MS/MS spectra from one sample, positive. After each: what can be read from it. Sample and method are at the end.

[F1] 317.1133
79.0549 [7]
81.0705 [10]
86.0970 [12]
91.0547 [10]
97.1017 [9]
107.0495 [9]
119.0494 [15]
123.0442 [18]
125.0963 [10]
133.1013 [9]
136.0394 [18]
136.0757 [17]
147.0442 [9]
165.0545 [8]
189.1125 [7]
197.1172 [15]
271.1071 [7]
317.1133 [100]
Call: C16H17N2O5+; most likely C16H16N2O5 as [M+H]+. No structure assigned. Likely class: Carboxylic acids and derivatives. Retention time: 9.7 min.
Fragment ions: 79.0549 = C6H7+; 81.0705 = C6H9+; 91.0547 = C7H7+; 107.0495 = C7H7O+; 119.0494 = C8H7O+; 123.0442 = C7H7O2+; 125.0963 = C8H13O+; 133.1013 = C10H13+; 136.0394 = C7H6NO2+; 136.0757 = C8H10NO+; 147.0442 = C9H7O2+; 165.0545 = C9H9O3+; 317.1133 = C16H17N2O5+ (precursor)

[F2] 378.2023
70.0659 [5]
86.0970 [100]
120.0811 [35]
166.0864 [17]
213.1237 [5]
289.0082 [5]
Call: C19H28N3O5+; most likely C19H27N3O5 as [M+H]+. No structure assigned. Retention time: 9.8 min.
Fragment ions: 70.0659 = C4H8N+; 86.0970 = C5H12N+; 120.0811 = C8H10N+; 166.0864 = C9H12NO2+; 213.1237 = C10H17N2O3+

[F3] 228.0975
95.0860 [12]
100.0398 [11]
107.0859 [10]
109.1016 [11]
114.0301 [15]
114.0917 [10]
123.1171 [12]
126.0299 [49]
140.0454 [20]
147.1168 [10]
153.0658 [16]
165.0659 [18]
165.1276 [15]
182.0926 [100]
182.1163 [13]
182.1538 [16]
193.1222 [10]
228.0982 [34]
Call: C9H14N3O4+; most likely C9H13N3O4 as [M+H]+. No structure assigned. Likely class: Carboxylic acids and derivatives. Retention time: 9.8 min.
Fragment ions: 95.0860 = C7H11+; 100.0398 = C4H6NO2+; 107.0859 = C8H11+; 109.1016 = C8H13+; 114.0301 = C3H4N3O2+; 114.0917 = C6H12NO+; 126.0299 = C4H4N3O2+; 140.0454 = C5H6N3O2+ (loss of C4H8O2); 153.0658 = C7H9N2O2+ (loss of C2H5NO2); 165.0659 = C8H9N2O2+ (loss of CH5NO2); 182.0926 = C8H12N3O2+ (loss of CH2O2); 228.0982 = C9H14N3O4+ (precursor)

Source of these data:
Organism or sample type: Streptomyces clavuligerus
Instrument: Q Exactive
Sample metadata: genotype: nocE overexpression; extract: methanol
Data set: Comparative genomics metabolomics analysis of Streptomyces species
